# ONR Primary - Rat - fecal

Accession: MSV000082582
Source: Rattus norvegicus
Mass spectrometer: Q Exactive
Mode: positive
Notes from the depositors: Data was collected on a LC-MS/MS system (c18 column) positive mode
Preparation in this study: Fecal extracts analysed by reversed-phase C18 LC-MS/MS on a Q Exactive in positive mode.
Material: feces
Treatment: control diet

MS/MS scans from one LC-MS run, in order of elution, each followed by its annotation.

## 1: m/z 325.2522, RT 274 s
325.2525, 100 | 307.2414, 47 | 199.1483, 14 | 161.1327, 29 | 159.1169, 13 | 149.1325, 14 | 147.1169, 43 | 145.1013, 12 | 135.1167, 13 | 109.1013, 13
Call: The ion is C23H33O+. Confidence 0.98.
Chance of each structure: CC12CCC(O)CC1=CCC1C2CCC2(C)C1CC1CCCC(=O)C12 as [M+H-H2O]+ (6%); CC12CCC(O)CC1CCC1C2CCC23CC4CC4C(=O)C2CCC13 as [M+H-H2O]+ (5%); CC12CCC3C(C(=O)CC4CC(O)CCC43C)C1CCC2CCCC=O as [M+H-2H2O]+ (3%); something else (86%)

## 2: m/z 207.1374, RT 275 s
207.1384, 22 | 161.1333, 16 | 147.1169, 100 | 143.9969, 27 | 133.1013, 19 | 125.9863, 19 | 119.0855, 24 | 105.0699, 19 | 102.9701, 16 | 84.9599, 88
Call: The ion is C13H19O2+. Confidence 1.00.

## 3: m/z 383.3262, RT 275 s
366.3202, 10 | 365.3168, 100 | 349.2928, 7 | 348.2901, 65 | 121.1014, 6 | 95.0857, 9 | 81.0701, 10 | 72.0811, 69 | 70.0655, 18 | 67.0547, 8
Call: Likely formula C22H42N2O3 ([M+H]+, ion C22H43N2O3+). Confidence 0.98.

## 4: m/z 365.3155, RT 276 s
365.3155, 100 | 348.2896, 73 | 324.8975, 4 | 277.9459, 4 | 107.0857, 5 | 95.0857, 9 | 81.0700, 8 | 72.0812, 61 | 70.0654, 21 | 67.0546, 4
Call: The ion is C22H41N2O2+. Confidence 0.99.

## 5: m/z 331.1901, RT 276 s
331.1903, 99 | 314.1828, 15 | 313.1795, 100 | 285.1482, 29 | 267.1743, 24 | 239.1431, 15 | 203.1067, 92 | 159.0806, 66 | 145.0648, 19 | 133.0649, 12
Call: The ion is C20H27O4+. Confidence 1.00.

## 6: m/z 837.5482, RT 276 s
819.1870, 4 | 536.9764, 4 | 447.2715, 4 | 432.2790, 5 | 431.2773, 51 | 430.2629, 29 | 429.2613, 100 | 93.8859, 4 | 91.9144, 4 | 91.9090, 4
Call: No annotation.

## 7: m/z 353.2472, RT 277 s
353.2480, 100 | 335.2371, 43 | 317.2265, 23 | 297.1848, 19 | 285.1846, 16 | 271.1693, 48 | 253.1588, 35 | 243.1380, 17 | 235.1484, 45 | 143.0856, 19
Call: The ion is C24H33O2+. Class: Steroids and steroid derivatives. Confidence 0.99.

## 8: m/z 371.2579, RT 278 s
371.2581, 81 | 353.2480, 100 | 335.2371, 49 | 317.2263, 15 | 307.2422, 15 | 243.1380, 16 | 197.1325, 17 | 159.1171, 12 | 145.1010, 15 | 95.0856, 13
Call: The ion is C24H35O3+. Confidence 1.00.

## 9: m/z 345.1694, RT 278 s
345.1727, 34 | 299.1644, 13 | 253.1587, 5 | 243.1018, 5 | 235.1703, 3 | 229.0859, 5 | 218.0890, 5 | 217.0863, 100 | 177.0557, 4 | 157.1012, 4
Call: The ion is C20H25O5+. Confidence 1.00.

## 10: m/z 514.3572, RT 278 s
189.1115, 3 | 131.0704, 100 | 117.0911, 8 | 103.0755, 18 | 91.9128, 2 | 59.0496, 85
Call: Likely formula C24H48O10 ([M+NH4]+, ion C24H52NO10+). Confidence 0.98.
Chance of each structure for C24H48O10 [M+NH4]+: CC(O)COC(C)COC(C)COC(C)COC(C)COC(C)COC(C)COC(C)C(=O)O (in silico) (16%); CC(O)COC(C)COC(C)COC(C)C(=O)OC(C)COC(C)COC(C)COC(C)CO (8%); CC(O)COC(C)COC(C)COC(C)COC(C)COC(C)COC(C)COCCC(=O)O (4%); something else (72%)

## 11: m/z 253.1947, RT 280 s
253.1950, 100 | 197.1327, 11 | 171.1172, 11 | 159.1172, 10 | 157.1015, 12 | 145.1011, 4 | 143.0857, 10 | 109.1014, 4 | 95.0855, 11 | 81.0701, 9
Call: The ion is C19H25+. Confidence 1.00.
Chance of each structure: Dehydroepiandrosterone, CC12CCC3C(CC=C4CC(O)CCC43C)C1CCC2=O as [M+H-2H2O]+ (22%); Cc1ccc2c(c1)C(O)CC1C2CCC2(C)CCCC12 as [M+H-H2O]+ (3%); something else (75%)

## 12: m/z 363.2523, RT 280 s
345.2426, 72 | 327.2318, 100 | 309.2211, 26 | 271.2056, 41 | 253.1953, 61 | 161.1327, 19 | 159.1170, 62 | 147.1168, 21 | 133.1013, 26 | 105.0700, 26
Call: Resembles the [M+H-H2O]+ spectrum of aphidicolin (CC1(CO)C(O)CCC2(C)C1CCC1CC3CC12CCC3(O)CO, m/z 321.2424); the precursor differs by +C2H2O. Ion formula C22H35O4+. The formula is firmer than the structure.

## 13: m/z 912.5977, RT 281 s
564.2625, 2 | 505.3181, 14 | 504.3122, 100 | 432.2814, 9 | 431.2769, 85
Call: Not annotated.

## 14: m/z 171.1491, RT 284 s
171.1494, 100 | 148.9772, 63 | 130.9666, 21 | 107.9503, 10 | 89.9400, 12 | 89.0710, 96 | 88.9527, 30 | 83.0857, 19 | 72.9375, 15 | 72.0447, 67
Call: The ion is C9H19N2O+. Confidence 0.96.
Chance of each structure for C9H18N2O [M+H]+: 3-Cyclohexyl-1,1-dimethylurea, CN(C)C(=O)NC1CCCCC1 (37%); something else (63%)

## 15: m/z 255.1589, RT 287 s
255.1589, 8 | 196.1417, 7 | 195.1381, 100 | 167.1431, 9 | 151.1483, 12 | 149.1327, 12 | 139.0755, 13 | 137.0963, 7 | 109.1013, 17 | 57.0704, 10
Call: The ion is C14H23O4+. Confidence 0.99.

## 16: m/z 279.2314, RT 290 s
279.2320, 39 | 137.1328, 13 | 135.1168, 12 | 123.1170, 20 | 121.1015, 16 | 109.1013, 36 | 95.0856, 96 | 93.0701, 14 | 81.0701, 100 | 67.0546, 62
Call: The ion is C18H31O2+. Confidence 1.00.

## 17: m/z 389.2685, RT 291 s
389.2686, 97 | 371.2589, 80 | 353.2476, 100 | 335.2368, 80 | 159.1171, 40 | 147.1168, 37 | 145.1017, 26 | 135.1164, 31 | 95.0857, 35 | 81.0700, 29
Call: The ion is C24H37O4+. Confidence 1.00.

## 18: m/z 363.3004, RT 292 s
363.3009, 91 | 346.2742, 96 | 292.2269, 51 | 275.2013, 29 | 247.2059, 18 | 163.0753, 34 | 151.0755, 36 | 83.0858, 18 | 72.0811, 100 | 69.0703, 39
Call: Likely formula C22H38N2O2 ([M+H]+, ion C22H39N2O2+). Confidence 0.80.

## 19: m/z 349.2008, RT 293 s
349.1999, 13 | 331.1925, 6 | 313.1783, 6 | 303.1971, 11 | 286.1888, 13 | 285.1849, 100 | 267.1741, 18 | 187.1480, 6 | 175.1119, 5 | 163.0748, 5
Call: Likely formula C20H28O5 ([M+H]+, ion C20H29O5+). Confidence 0.97.

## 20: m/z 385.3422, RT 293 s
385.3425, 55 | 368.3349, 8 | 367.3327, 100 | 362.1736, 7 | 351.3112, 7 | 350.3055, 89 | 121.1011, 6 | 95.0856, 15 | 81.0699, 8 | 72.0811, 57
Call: Likely formula C22H44N2O3 ([M+H]+, ion C22H45N2O3+). Confidence 0.97.

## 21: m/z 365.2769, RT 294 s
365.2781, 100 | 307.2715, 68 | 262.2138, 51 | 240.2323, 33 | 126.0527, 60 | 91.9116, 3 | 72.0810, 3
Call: [M+Na]+ of C19H38N2O3: Lauramidopropyl betaine, CCCCCCCCCCCC(=O)NCCC[N+](C)(C)CC(=O)[O-], or an isomer much like it. Confidence 0.94.
Chance of each structure for C19H38N2O3 [M+Na]+: Lauramidopropyl betaine, CCCCCCCCCCCC(=O)NCCC[N+](C)(C)CC(=O)[O-] (94%); something else (6%)

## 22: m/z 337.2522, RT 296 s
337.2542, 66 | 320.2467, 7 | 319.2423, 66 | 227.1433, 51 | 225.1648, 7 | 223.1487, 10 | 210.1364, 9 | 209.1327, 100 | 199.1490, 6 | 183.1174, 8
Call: Tentative composition C24H33O+. Confidence 0.84.

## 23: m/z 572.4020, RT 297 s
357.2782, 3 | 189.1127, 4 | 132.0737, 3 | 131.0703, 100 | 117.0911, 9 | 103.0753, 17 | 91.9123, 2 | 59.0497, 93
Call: Likely formula C27H54O11 ([M+NH4]+, ion C27H58NO11+). Confidence 0.99.
Chance of each structure for C27H54O11 [M+NH4]+: CC(O)COC(C)COC(C)COC(C)COC(C)COC(C)COC(C)COC(C)COC(C)C(=O)O (in silico) (10%); CC(O)COC(C)COC(C)COC(C)C(=O)OC(C)COC(C)COC(C)COC(C)COC(C)CO (8%); CC(O)COC(C)COC(C)COC(C)COC(C)COC(C)COC(C)COC(C)COCCC(=O)O (7%); something else (75%)

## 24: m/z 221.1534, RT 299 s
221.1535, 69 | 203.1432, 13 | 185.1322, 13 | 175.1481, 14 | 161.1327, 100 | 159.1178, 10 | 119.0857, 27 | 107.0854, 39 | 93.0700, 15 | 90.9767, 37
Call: The ion is C14H21O2+. Confidence 1.00.

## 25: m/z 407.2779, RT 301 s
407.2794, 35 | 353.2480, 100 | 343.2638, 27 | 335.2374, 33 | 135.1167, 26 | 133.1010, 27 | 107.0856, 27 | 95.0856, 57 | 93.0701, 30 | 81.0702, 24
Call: Likely formula C24H38O5 ([M+H]+, ion C24H39O5+). Confidence 0.94.
Chance of each structure for C24H38O5 [M+H]+: CC(CCC(=O)O)C1CCC2C3C(=O)C(O)C4CC(O)CCC4(C)C3CCC12C (14%); 3alpha,12beta-Dihydroxy-11-oxo-5beta-cholan-24-oic Acid, CC(CCC(=O)O)C1CCC2C3CCC4CC(O)CCC4(C)C3C(=O)C(O)C12C (6%); 7-Ketodeoxycholic acid, CC(CCC(=O)O)C1CCC2C3C(=O)CC4CC(O)CCC4(C)C3CC(O)C12C (4%); CC(CCC(=O)O)C1CCC2C3CCC4CC(O)CCC4(C)C3CC(=O)OC12C (4%); something else (72%)

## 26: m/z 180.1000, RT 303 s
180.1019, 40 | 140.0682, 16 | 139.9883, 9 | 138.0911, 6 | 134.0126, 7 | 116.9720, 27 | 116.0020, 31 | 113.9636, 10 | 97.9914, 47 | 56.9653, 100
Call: Not annotated.

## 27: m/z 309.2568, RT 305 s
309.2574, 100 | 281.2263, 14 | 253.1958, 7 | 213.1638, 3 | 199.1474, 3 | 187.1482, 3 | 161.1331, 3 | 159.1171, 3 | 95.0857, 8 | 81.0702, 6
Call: The ion is C23H33+. Another ion of the same compound would help confirm this. Confidence 0.96.

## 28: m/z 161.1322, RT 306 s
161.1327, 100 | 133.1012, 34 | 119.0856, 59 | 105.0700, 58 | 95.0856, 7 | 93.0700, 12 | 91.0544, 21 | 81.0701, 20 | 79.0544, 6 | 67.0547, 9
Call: The ion is C12H17+. Confidence 0.99.

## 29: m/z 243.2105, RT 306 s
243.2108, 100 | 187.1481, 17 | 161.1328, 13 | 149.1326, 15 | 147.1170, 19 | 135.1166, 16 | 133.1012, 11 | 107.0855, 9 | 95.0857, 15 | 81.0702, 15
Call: The ion is C18H27+. Confidence 1.00.

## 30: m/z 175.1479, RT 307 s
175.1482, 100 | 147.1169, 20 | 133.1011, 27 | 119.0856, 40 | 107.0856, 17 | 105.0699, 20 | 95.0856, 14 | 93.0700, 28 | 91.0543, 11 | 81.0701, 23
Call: The ion is C13H19+. Confidence 1.00.

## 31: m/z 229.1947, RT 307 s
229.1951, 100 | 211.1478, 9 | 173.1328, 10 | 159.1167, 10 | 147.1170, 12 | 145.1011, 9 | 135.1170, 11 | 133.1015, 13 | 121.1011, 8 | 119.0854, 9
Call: The ion is C17H25+. Confidence 0.99.

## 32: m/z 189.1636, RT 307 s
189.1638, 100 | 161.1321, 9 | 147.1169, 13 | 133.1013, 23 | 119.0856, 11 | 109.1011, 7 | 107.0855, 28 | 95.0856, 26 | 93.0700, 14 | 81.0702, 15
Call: The ion is C14H21+. Confidence 1.00.

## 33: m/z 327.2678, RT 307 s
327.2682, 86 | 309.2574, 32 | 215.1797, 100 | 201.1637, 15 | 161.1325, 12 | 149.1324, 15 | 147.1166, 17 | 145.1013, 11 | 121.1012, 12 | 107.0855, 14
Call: The ion is C23H35O+. Class: Steroids and steroid derivatives. Confidence 1.00.

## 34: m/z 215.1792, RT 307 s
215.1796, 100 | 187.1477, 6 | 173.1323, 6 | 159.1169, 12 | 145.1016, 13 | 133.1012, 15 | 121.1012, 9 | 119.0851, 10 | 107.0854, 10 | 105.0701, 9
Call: The ion is C16H23+. Confidence 1.00.

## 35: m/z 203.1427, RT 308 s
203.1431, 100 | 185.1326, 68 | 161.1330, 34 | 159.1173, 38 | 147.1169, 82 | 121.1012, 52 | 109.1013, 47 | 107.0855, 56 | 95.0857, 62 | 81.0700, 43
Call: The ion is C14H19O+. Confidence 1.00.

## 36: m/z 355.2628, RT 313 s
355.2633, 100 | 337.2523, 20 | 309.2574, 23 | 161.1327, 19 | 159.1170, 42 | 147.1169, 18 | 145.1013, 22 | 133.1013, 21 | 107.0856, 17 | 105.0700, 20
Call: The ion is C24H35O2+. Class: Steroids and steroid derivatives. Confidence 1.00.

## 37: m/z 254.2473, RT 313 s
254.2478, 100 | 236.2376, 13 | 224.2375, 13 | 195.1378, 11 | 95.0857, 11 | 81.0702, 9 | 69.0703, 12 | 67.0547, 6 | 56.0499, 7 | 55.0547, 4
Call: The ion is C16H32NO+. Confidence 1.00.

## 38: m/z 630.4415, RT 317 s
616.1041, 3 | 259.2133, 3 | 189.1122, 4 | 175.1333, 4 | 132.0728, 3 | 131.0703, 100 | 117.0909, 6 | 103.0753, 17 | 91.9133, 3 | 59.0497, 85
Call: Likely formula C30H60O12 ([M+NH4]+, ion C30H64NO12+). Confidence 0.95.
Chance of each structure for C30H60O12 [M+NH4]+: CC(O)COC(C)COC(C)COC(C)COC(C)COC(C)COC(C)COC(C)COC(C)COC(C)C(=O)O (in silico) (11%); CC(O)COC(C)COC(C)COC(C)COC(C)COC(C)COC(C)COC(C)COC(C)COCCC(=O)O (4%); something else (85%)
